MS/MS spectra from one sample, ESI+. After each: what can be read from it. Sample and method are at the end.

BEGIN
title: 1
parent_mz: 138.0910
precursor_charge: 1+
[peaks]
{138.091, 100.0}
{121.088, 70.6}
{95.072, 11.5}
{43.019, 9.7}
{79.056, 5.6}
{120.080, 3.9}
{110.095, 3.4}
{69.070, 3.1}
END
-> C8H12NO+; most likely C8H11NO as [M+H]+. No structure assigned. Observed at 1270 s.
Peak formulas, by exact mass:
  m/z 43.019 C2H3O+ (loss of C6H9N)
  m/z 69.070 C5H9+ (loss of C3H3NO)
  m/z 110.095 C7H12N+ (loss of CO)
  m/z 120.080 C8H10N+ (loss of H2O)
  m/z 121.088 C8H11N+•
  m/z 138.091 C8H12NO+ precursor
Ranked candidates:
  2,4,6-Trimethylpyridine 1-oxide, Cc1cc(C)[n+]([O-])c(C)c1 as [M+H]+, p=25%
  1-hydroxy-2,4,5-trimethylpyridin-1-ium, Cc1cc(C)[n+](O)cc1C as [M]+, p=13%
  1-hydroxy-2,3,6-trimethylpyridin-1-ium, Cc1ccc(C)[n+](O)c1C as [M]+, p=9%
  1-hydroxy-2,3,4-trimethylpyridin-1-ium, Cc1cc[n+](O)c(C)c1C as [M]+, p=7%
  2,3,5-trimethyl-1-oxidopyridin-1-ium, Cc1cc(C)c(C)[n+]([O-])c1 as [M+H]+, p=4%
  something else, p=42%

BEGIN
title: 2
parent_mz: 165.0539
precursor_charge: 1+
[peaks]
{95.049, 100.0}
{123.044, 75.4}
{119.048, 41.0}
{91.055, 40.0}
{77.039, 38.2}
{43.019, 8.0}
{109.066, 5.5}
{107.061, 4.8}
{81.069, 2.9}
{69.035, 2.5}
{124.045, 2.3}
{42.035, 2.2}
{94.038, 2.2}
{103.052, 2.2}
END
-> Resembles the [M+H-H2O]+ spectrum of Tropic acid (O=C(O)C(CO)c1ccccc1, m/z 149.0597); the precursor differs by +O. That gives C9H9O3+. Probably an extra oxygen (hydroxylated or oxidized form); the site is not known. The link is tentative. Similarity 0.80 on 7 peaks. Observed at 1274 s.
Peak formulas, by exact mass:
  m/z 77.039 C6H5+ (loss of C3H4O3)
  m/z 91.055 C7H7+ (loss of C2H2O3)
  m/z 95.049 C6H7O+ (loss of C3H2O2)
  m/z 119.048 C8H7O+ (loss of CH2O2)
  m/z 123.044 C7H7O2+ (loss of C2H2O)

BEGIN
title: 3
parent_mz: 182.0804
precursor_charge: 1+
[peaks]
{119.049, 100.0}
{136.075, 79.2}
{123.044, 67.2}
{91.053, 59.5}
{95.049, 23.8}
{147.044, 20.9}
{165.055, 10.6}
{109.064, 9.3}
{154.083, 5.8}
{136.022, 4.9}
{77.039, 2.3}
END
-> [M+H]+, C9H11NO3, NC(Cc1ccc(O)cc1)C(=O)O, Tyrosine [level 2]. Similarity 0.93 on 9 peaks. Observed at 1276 s.
Peak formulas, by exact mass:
  m/z 77.039 C6H5+
  m/z 91.053 C7H7+ (loss of C2H5NO3)
  m/z 95.049 C6H7O+ (loss of C3H5NO2)
  m/z 109.064 C7H9O+ (loss of C2H3NO2)
  m/z 119.049 C8H7O+ (loss of CH5NO2)
  m/z 123.044 C7H7O2+ (loss of C2H5NO)
  m/z 136.075 C8H10NO+ (loss of CH2O2)
  m/z 147.044 C9H7O2+ (loss of H2O + NH3)
  m/z 165.055 C9H9O3+ (loss of NH3)

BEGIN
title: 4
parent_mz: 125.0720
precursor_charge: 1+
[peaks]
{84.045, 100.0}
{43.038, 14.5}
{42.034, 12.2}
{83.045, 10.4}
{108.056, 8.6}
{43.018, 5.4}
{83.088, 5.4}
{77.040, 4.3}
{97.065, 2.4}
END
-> Ion formula C6H9N2O+; adduct and structure open. Observed at 1286 s.
Peak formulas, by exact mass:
  m/z 42.034 C2H4N+ (loss of C4H5NO)
  m/z 43.018 C2H3O+ (loss of C4H6N2)
  m/z 84.045 C4H6NO+ (loss of C2H3N)

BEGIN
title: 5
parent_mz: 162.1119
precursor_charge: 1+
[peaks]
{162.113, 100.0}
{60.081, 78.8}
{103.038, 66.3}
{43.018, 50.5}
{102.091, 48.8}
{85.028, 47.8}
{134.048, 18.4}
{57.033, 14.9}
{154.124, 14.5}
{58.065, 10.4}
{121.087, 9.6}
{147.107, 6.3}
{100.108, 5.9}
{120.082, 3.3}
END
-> Ion formula C7H16NO3+; adduct and structure open. Observed at 1287 s.
Peak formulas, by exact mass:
  m/z 43.018 C2H3O+
  m/z 57.033 C3H5O+
  m/z 58.065 C3H8N+
  m/z 60.081 C3H10N+
  m/z 85.028 C4H5O2+ (loss of C3H11NO)
  m/z 102.091 C5H12NO+ (loss of C2H4O2)
  m/z 103.038 C4H7O3+ (loss of C3H9N)
  m/z 121.087 C5H13O3+ (loss of C2H3N)
  m/z 162.113 C7H16NO3+ precursor

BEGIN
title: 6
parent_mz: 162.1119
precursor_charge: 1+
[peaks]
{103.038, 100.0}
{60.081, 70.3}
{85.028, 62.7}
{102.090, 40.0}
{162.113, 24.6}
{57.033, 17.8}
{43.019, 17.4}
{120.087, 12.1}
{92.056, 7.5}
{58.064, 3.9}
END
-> Ion formula C7H16NO3+; adduct and structure open. Likely class: Organonitrogen compounds. Observed at 1288 s.
Peak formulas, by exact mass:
  m/z 43.019 C2H3O+
  m/z 57.033 C3H5O+
  m/z 60.081 C3H10N+
  m/z 85.028 C4H5O2+ (loss of C3H11NO)
  m/z 103.038 C4H7O3+ (loss of C3H9N)
  m/z 162.113 C7H16NO3+ precursor

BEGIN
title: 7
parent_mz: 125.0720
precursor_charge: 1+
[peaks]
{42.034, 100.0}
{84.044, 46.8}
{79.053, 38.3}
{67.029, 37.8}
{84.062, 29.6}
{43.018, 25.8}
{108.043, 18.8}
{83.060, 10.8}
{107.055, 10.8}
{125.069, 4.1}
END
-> Ion formula C6H9N2O+; adduct and structure open. Observed at 1289 s.
Peak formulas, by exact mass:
  m/z 42.034 C2H4N+ (loss of C4H5NO)
  m/z 43.018 C2H3O+ (loss of C4H6N2)
  m/z 67.029 C3H3N2+ (loss of C3H6O)
  m/z 83.060 C4H7N2+ (loss of C2H2O)
  m/z 84.044 C4H6NO+ (loss of C2H3N)

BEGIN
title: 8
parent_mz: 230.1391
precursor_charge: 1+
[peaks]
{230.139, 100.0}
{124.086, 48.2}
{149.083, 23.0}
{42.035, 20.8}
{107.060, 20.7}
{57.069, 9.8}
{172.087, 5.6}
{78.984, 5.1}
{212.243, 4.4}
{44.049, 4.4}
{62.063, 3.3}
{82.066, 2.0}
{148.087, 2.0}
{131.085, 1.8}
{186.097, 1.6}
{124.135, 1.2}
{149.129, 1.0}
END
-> Ion formula C12H16N5+; adduct and structure open. Observed at 1295 s.
Peak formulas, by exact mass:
  m/z 42.035 C2H4N+
  m/z 44.049 C2H6N+
  m/z 57.069 C4H9+
  m/z 82.066 C5H8N+
  m/z 107.060 C6H7N2+
  m/z 124.086 C6H10N3+
  m/z 148.087 C8H10N3+ (loss of C4H6N2)
  m/z 149.083 C7H9N4+ (loss of C5H7N)
  m/z 172.087 C10H10N3+ (loss of C2H6N2)
  m/z 230.139 C12H16N5+ precursor

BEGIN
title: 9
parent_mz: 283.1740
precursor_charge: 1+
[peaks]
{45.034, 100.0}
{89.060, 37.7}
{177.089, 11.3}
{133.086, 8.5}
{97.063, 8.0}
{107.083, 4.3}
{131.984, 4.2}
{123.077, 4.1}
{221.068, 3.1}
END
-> C12H26O7, seen as [M+H]+; assigned to Hexaethylene glycol, OCCOCCOCCOCCOCCOCCO. Likely class: Organooxygen compounds. Observed at 1302 s.
Peak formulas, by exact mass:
  m/z 45.034 C2H5O+
  m/z 89.060 C4H9O2+ (*CCOCCO)
  m/z 133.086 C6H13O3+ (*CCOCCOCCO)
Ranked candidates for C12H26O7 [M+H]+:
  Hexaethylene glycol, OCCOCCOCCOCCOCCOCCO, p=95%
  something else, p=5%

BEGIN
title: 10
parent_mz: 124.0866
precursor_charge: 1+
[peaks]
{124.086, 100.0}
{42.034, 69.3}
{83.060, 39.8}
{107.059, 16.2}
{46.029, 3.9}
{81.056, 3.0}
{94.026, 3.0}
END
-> Ion formula C6H10N3+; adduct and structure open. Observed at 1303 s.
Peak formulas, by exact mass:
  m/z 42.034 C2H4N+ (loss of C4H6N2)
  m/z 83.060 C4H7N2+ (loss of C2H3N)
  m/z 124.086 C6H10N3+ precursor

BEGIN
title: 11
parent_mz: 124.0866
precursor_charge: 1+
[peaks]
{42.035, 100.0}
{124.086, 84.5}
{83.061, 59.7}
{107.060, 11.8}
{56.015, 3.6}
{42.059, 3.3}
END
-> Ion formula C6H10N3+; adduct and structure open. Observed at 1305 s.
Peak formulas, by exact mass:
  m/z 42.035 C2H4N+ (loss of C4H6N2)
  m/z 83.061 C4H7N2+ (loss of C2H3N)
  m/z 107.060 C6H7N2+ (loss of NH3)
  m/z 124.086 C6H10N3+ precursor

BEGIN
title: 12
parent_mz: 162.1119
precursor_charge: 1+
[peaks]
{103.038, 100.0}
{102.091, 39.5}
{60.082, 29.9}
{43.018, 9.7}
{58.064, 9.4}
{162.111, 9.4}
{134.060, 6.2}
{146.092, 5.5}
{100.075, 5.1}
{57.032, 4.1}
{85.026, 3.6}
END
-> Ion formula C7H16NO3+; adduct and structure open. Observed at 1318 s.
Peak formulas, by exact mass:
  m/z 43.018 C2H3O+
  m/z 57.032 C3H5O+
  m/z 100.075 C5H10NO+ (loss of C2H6O2)
  m/z 102.091 C5H12NO+ (loss of C2H4O2)
  m/z 103.038 C4H7O3+ (loss of C3H9N)
  m/z 162.111 C7H16NO3+ precursor

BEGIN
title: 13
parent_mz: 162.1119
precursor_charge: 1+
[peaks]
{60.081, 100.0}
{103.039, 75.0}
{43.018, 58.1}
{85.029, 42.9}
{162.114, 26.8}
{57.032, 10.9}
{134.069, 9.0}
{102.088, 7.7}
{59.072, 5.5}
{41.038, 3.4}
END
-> Ion formula C7H16NO3+; adduct and structure open. Observed at 1319 s.
Peak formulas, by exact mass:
  m/z 43.018 C2H3O+
  m/z 60.081 C3H10N+
  m/z 85.029 C4H5O2+ (loss of C3H11NO)
  m/z 103.039 C4H7O3+ (loss of C3H9N)
  m/z 162.114 C7H16NO3+ precursor

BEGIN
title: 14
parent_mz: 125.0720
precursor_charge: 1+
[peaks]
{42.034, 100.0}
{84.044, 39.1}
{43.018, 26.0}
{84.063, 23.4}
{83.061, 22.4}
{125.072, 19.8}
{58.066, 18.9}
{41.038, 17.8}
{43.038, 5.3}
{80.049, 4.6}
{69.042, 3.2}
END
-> Ion formula C6H9N2O+; adduct and structure open. Observed at 1322 s.
Peak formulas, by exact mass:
  m/z 41.038 C3H5+ (loss of C3H4N2O)
  m/z 42.034 C2H4N+ (loss of C4H5NO)
  m/z 43.018 C2H3O+ (loss of C4H6N2)
  m/z 80.049 C5H6N+ (loss of CH3NO)
  m/z 83.061 C4H7N2+ (loss of C2H2O)
  m/z 84.044 C4H6NO+ (loss of C2H3N)
  m/z 125.072 C6H9N2O+ precursor

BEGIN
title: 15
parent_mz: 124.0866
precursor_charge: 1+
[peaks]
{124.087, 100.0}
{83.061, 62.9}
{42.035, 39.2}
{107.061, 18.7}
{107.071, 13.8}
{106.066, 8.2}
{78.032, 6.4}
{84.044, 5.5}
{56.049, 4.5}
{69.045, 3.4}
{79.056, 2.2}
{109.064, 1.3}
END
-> Ion formula C6H10N3+; adduct and structure open. Observed at 1336 s.
Peak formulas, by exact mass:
  m/z 42.035 C2H4N+ (loss of C4H6N2)
  m/z 56.049 C3H6N+ (loss of C3H4N2)
  m/z 69.045 C3H5N2+ (loss of C3H5N)
  m/z 83.061 C4H7N2+ (loss of C2H3N)
  m/z 107.061 C6H7N2+ (loss of NH3)
  m/z 124.087 C6H10N3+ precursor

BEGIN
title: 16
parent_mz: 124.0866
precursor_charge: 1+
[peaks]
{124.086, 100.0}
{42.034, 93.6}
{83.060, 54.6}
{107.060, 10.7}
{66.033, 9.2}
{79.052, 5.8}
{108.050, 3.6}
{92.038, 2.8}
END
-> Ion formula C6H10N3+; adduct and structure open. Observed at 1337 s.
Peak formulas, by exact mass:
  m/z 42.034 C2H4N+ (loss of C4H6N2)
  m/z 66.033 C4H4N+ (loss of C2H6N2)
  m/z 83.060 C4H7N2+ (loss of C2H3N)
  m/z 107.060 C6H7N2+ (loss of NH3)
  m/z 124.086 C6H10N3+ precursor

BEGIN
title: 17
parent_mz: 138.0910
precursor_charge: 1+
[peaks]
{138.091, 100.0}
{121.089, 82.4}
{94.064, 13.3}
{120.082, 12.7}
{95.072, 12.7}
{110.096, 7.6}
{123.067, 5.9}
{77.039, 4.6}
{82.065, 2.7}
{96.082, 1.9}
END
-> C8H12NO+; most likely C8H11NO as [M+H]+. No structure assigned. Observed at 1338 s.
Peak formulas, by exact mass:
  m/z 77.039 C6H5+ (loss of C2H7NO)
  m/z 94.064 C6H8N+ (loss of C2H4O)
  m/z 110.096 C7H12N+ (loss of CO)
  m/z 121.089 C8H11N+•
  m/z 138.091 C8H12NO+ precursor
Ranked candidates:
  2,4,6-Trimethylpyridine 1-oxide, Cc1cc(C)[n+]([O-])c(C)c1 as [M+H]+, p=25%
  1-hydroxy-2,4,5-trimethylpyridin-1-ium, Cc1cc(C)[n+](O)cc1C as [M]+, p=13%
  1-hydroxy-2,3,6-trimethylpyridin-1-ium, Cc1ccc(C)[n+](O)c1C as [M]+, p=9%
  1-hydroxy-2,3,4-trimethylpyridin-1-ium, Cc1cc[n+](O)c(C)c1C as [M]+, p=7%
  2,3,5-trimethyl-1-oxidopyridin-1-ium, Cc1cc(C)c(C)[n+]([O-])c1 as [M+H]+, p=4%
  something else, p=42%

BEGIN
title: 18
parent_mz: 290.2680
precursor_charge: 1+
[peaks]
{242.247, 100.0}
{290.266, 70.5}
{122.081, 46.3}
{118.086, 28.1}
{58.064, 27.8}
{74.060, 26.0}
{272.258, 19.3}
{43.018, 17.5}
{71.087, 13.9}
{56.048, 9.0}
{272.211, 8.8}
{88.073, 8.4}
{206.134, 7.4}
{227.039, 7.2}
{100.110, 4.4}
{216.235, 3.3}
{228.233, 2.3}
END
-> C16H36NO3+; most likely C16H35NO3 as [M+H]+. No structure assigned. Observed at 1340 s.
Peak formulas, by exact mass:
  m/z 43.018 C2H3O+
  m/z 58.064 C3H8N+
  m/z 74.060 C3H8NO+
  m/z 118.086 C5H12NO2+
  m/z 122.081 C4H12NO3+
  m/z 242.247 C15H32NO+ (loss of CH4O2)
  m/z 272.258 C16H34NO2+ (loss of H2O)
  m/z 290.266 C16H36NO3+ precursor
Ranked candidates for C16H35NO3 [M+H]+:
  N,N-bis(2-hydroxyethyl)dodecan-1-amine oxide, CCCCCCCCCCCC[N+]([O-])(CCO)CCO, p=49%
  something else, p=51%

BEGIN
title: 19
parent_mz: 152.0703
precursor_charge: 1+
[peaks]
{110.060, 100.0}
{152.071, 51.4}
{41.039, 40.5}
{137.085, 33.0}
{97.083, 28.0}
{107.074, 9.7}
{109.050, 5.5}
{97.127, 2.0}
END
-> C8H10NO2+; most likely C8H9NO2 as [M+H]+. No structure assigned. Observed at 1348 s.
Peak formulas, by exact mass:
  m/z 41.039 C3H5+
  m/z 110.060 C6H8NO+ (loss of C2H2O)
  m/z 152.071 C8H10NO2+ precursor
Ranked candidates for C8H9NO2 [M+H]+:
  3-Acetamidophenol, CC(=O)Nc1cccc(O)c1, p=30%
  something else, p=70%

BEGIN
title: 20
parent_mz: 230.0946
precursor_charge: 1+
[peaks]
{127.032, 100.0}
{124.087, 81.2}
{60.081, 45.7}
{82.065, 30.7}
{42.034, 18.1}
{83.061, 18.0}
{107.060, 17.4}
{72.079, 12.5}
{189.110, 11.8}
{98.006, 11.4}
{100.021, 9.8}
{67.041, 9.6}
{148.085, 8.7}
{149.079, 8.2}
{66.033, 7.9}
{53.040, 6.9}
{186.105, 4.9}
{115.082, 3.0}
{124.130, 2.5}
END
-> Ion formula C9H16N3O2S+; adduct and structure open. Observed at 1349 s.
Peak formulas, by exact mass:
  m/z 42.034 C2H4N+
  m/z 60.081 C3H10N+
  m/z 82.065 C5H8N+
  m/z 83.061 C4H7N2+
  m/z 98.006 C4H4NS+
  m/z 100.021 C4H6NS+
  m/z 107.060 C6H7N2+
  m/z 124.087 C6H10N3+
  m/z 127.032 C5H7N2S+
  m/z 186.105 C8H16N3S+ (loss of CO2)

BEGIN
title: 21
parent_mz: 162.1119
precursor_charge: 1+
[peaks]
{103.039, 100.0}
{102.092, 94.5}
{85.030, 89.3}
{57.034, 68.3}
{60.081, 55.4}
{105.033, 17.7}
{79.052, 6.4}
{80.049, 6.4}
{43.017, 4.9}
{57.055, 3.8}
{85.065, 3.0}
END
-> Ion formula C7H16NO3+; adduct and structure open. Observed at 1352 s.
Peak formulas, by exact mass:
  m/z 43.017 C2H3O+
  m/z 57.034 C3H5O+
  m/z 60.081 C3H10N+
  m/z 80.049 C5H6N+ (loss of C2H10O3)
  m/z 102.092 C5H12NO+ (loss of C2H4O2)
  m/z 103.039 C4H7O3+ (loss of C3H9N)

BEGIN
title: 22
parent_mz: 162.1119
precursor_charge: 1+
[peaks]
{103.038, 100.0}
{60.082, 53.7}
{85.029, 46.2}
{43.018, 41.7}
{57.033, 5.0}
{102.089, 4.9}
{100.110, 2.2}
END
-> Ion formula C7H16NO3+; adduct and structure open. Likely class: Organonitrogen compounds. Observed at 1353 s.
Peak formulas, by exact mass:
  m/z 43.018 C2H3O+
  m/z 57.033 C3H5O+
  m/z 60.082 C3H10N+
  m/z 85.029 C4H5O2+ (loss of C3H11NO)
  m/z 103.038 C4H7O3+ (loss of C3H9N)

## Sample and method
Organism or sample type: Homo sapiens
Instrument: 6545 Q-TOF LC/MS
Data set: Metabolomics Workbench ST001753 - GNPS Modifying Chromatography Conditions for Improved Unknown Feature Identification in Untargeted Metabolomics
Keywords: GNPS
